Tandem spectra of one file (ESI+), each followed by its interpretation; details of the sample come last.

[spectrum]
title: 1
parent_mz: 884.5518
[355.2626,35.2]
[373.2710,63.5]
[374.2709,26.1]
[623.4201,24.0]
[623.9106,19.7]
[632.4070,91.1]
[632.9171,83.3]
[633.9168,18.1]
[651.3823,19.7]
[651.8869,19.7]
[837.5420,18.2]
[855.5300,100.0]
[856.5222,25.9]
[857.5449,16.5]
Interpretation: Unassigned. Retention 294 s.

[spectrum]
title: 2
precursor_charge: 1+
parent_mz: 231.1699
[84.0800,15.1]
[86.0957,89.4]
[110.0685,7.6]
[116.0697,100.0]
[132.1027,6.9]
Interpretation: Ion C11H23N2O3+, likely [M+H]+ of C11H22N2O3; structure open. Likely class: Carboxylic acids and derivatives. (p = 0.95). Retention 134 s.
Peaks:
- m/z 84.0800 C5H10N+ loss of C6H13NO3
- m/z 86.0957 C5H12N+ loss of C6H11NO3
- m/z 116.0697 C5H10NO2+ loss of C6H13NO
- m/z 132.1027 C6H14NO2+ loss of C5H9NO

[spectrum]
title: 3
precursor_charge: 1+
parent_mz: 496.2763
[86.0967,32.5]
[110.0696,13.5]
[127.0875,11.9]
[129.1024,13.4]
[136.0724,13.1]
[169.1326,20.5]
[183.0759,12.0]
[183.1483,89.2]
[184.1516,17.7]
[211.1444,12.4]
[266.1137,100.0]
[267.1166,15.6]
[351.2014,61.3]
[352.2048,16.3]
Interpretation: Ion C23H38N5O7+, likely [M+H]+ of C23H37N5O7; structure open. Likely class: Polypeptides. (p = 0.91). Retention 163 s.
Candidates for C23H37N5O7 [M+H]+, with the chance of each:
- 0.15 CCC(C)C(NC(=O)C1CCCN1C(=O)CNC(=O)C1CCC(=O)N1)C(=O)NC(C(=O)O)C(C)C (in silico)
- 0.04 CC(C)CC(NC(=O)C1CCCN1C(=O)CNC(=O)C1CCC(=O)N1)C(=O)NC(C(=O)O)C(C)C (in silico)
- 0.81 none of these
Peaks:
- m/z 86.0967 C5H12N+
- m/z 127.0875 C6H11N2O+
- m/z 129.1024 C6H13N2O+
- m/z 136.0724 C3H10N3O3+
- m/z 169.1326 C9H17N2O+
- m/z 183.0759 C8H11N2O3+
- m/z 183.1483 C10H19N2O+
- m/z 211.1444 C11H19N2O2+
- m/z 266.1137 C12H16N3O4+
- m/z 351.2014 C17H27N4O4+ loss of C6H11NO3

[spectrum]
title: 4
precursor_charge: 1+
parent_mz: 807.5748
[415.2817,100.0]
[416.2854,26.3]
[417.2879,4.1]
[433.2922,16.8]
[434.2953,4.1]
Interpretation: The ion is C48H80NaO8+. Likely class: Steroids and steroid derivatives. (p = 1.00). Retention 350 s.
Peaks:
- m/z 415.2817 C24H40NaO4+

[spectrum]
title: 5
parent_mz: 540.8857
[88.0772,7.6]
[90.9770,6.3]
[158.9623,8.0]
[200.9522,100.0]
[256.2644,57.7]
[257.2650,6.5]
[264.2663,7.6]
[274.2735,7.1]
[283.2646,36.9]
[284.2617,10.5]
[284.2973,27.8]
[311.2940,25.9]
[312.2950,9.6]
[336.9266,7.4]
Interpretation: Unknown. Retention 410 s.

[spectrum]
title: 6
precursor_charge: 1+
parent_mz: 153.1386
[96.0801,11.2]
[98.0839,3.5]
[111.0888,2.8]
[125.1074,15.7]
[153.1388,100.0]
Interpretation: The ion is C9H17N2+. (p = 1.00). Retention 403 s.
Peaks:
- m/z 96.0801 C6H10N+ loss of C3H7N
- m/z 125.1074 C7H13N2+ loss of C2H4
- m/z 153.1388 precursor

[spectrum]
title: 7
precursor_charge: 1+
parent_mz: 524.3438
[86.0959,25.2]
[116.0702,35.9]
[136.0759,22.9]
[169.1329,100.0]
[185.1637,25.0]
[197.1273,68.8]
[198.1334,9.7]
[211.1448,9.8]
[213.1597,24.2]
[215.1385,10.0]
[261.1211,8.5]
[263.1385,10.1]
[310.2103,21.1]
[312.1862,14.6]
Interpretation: Ion C26H46N5O6+, likely [M+H]+ of C26H45N5O6; structure open. (p = 0.95). Retention 160 s.
Candidates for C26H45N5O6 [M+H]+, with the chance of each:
- 0.45 CC(C)CC(NC(=O)C(N)C(C)C)C(=O)N1CCCC1C(=O)NC(C(=O)N1CCCC1C(=O)O)C(C)C
- 0.05 CCC(C)C(NC(=O)C(N)C(C)C)C(=O)N1CCCC1C(=O)NC(C(=O)N1CCCC1C(=O)O)C(C)C (in silico)
- 0.50 none of these
Peaks:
- m/z 86.0959 C5H12N+
- m/z 116.0702 C5H10NO2+
- m/z 136.0759 C8H10NO+
- m/z 169.1329 C9H17N2O+
- m/z 211.1448 C11H19N2O2+
- m/z 213.1597 C11H21N2O2+
- m/z 215.1385 C10H19N2O3+
- m/z 263.1385 C14H19N2O3+
- m/z 312.1862 C10H26N5O6+

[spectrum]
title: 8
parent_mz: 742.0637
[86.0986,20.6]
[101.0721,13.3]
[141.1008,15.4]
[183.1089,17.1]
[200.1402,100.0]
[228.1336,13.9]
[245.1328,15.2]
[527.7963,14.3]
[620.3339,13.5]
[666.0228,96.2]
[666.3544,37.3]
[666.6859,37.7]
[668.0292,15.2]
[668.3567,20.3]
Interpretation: Not annotated. Retention 220 s.

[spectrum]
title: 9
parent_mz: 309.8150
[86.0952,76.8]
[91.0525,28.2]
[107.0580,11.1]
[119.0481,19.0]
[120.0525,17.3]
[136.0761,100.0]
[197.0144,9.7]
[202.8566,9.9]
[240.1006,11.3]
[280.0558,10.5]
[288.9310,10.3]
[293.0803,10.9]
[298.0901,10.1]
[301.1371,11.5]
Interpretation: Unassigned. Retention 187 s.

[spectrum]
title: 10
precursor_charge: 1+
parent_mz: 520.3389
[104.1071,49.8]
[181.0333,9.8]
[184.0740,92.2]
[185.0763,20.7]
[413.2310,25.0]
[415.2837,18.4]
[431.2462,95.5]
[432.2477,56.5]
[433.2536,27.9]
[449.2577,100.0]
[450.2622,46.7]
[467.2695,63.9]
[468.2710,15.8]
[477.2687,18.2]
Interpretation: Fragments are those of a lysophosphatidylcholine. Mass fits LPC 18:2, C26H50NO7P, as [M+H]+. Retention 359 s.
Peaks:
- m/z 104.1071 C5H14NO+
- m/z 184.0740 C5H15NO4P+

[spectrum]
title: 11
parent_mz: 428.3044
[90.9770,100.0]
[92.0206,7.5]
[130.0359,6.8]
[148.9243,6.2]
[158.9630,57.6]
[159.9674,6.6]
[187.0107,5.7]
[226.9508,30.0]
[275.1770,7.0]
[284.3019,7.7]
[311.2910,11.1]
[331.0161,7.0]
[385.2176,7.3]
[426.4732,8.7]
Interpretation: Not annotated. Retention 390 s.

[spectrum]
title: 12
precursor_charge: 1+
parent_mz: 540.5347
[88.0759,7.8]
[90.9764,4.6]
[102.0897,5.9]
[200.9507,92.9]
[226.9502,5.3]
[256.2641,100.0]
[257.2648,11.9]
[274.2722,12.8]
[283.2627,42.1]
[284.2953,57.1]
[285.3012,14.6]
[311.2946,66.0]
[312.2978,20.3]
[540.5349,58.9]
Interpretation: The ion is C34H70NO3+. (p = 0.99). Retention 411 s.
Peaks:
- m/z 88.0759 C4H10NO+
- m/z 256.2641 C16H34NO+
- m/z 283.2627 C18H35O2+
- m/z 284.2953 C18H38NO+
- m/z 311.2946 C20H39O2+
- m/z 540.5349 precursor

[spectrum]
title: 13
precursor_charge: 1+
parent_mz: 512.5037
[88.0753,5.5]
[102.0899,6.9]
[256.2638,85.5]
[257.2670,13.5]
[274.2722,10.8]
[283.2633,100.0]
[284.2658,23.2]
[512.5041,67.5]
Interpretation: The ion is C32H66NO3+. (p = 0.99). Retention 403 s.
Peaks:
- m/z 88.0753 C4H10NO+
- m/z 256.2638 C16H34NO+
- m/z 283.2633 C18H35O2+
- m/z 512.5041 precursor

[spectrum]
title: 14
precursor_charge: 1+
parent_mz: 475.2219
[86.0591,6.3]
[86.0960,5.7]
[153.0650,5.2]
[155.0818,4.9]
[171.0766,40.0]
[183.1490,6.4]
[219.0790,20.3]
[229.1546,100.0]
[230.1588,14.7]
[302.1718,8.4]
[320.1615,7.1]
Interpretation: Ion C20H35N4O7S+, likely [M+H]+ of C20H34N4O7S; structure open. (p = 0.97). Retention 154 s.
Candidates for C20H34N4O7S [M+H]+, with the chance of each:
- 0.12 CCC(C)C(NC(=O)C1CCCN1C(=O)C(CCSC)NC(=O)C(N)CC(=O)O)C(=O)O (in silico)
- 0.04 CSCCC(NC(=O)C(N)CC(=O)O)C(=O)N1CCCC1C(=O)NC(CC(C)C)C(=O)O (in silico)
- 0.84 none of these
Peaks:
- m/z 86.0960 C5H12N+
- m/z 153.0650 C7H9N2O2+
- m/z 155.0818 C7H11N2O2+
- m/z 171.0766 C7H11N2O3+
- m/z 183.1490 C10H19N2O+
- m/z 229.1546 C11H21N2O3+
- m/z 302.1718 C13H24N3O5+ loss of C7H11NO2S
- m/z 320.1615 C16H22N3O4+ loss of C4H13NO3S

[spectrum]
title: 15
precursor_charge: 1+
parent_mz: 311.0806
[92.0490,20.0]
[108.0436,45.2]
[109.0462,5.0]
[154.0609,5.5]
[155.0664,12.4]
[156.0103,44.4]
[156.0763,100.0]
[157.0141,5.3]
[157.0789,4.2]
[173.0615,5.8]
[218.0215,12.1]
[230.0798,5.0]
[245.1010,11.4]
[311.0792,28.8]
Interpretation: Level 2: Sulfadimethoxine | C12H14N4O4S | [M+H]+ | COc1cc(NS(=O)(=O)c2ccc(N)cc2)nc(OC)n1 Could also be Sulfadoxine (COc1ncnc(NS(=O)(=O)c2ccc(N)cc2)c1OC). Compound class: Benzenoids / Benzene and substituted derivatives. Retention 200 s.
Peaks:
- m/z 92.0490 C6H6N+
- m/z 108.0436 C6H6NO+
- m/z 154.0609 C6H8N3O2+ loss of C6H7NO2S
- m/z 156.0103 C4H4N4OS+•
- m/z 156.0763 C6H10N3O2+ loss of C6H5NO2S
- m/z 311.0792 precursor

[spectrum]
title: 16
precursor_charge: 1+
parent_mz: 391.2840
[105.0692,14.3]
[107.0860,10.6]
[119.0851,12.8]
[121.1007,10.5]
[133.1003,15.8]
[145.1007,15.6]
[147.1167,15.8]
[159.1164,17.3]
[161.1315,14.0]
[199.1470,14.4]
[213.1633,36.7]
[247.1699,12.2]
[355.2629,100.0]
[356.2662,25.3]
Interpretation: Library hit: cholic acid; C24H40O5; [M+H-H2O]+; CC(CCC(=O)O)C1CCC2C3C(O)CC4CC(O)CCC4(C)C3CC(O)C12C. Belongs to Steroids and steroid derivatives. Retention 290 s.
Peaks:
- m/z 105.0692 C8H9+
- m/z 107.0860 C8H11+
- m/z 119.0851 C9H11+
- m/z 121.1007 C9H13+
- m/z 133.1003 C10H13+
- m/z 145.1007 C11H13+
- m/z 147.1167 C11H15+
- m/z 159.1164 C12H15+
- m/z 161.1315 C12H17+
- m/z 199.1470 C15H19+ loss of C9H20O4
- m/z 213.1633 C16H21+ loss of C8H18O4
- m/z 247.1699 C16H23O2+ loss of C8H16O2
- m/z 355.2629 C24H35O2+ loss of 2 H2O

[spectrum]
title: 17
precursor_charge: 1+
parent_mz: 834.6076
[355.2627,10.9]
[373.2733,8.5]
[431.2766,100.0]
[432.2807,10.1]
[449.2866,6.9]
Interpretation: Tentative composition C48H84NO10+. (p = 0.61). Retention 293 s.
Peaks:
- m/z 355.2627 C24H35O2+
- m/z 373.2733 C24H37O3+
- m/z 431.2766 C26H39O5+

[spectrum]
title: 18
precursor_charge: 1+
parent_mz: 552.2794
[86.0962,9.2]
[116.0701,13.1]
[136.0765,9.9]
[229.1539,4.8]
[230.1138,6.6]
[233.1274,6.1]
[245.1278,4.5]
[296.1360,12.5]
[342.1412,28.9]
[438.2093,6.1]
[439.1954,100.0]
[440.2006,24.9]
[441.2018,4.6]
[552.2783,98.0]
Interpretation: Ion C27H39N5NaO6+, likely [M+Na]+ of C27H39N5O6; structure open. (p = 0.96). Retention 169 s.
Candidates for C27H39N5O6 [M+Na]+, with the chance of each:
- 0.48 CCC(C)C(NC(=O)C1CCCN1C(=O)C(Cc1ccccc1)NC(=O)C1CCCN1C(=O)CN)C(=O)O
- 0.11 CC(C)CC(NC(=O)C1CCCN1C(=O)C(Cc1ccccc1)NC(=O)C1CCCN1C(=O)CN)C(=O)O
- 0.41 none of these
Peaks:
- m/z 86.0962 C5H12N+
- m/z 116.0701 C5H10NO2+
- m/z 136.0765 C8H10NO+
- m/z 229.1539 C11H21N2O3+
- m/z 245.1278 C14H17N2O2+
- m/z 438.2093 C21H29N5NaO4+ loss of C6H10O2
- m/z 552.2783 precursor

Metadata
MS platform: maXis
Run type: medium control
Method: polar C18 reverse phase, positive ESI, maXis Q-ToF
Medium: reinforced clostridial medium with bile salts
Extract: methanol
Time: 72 h anaerobic incubation
Strain: Clostridium orbiscindens CC43_001K
Study: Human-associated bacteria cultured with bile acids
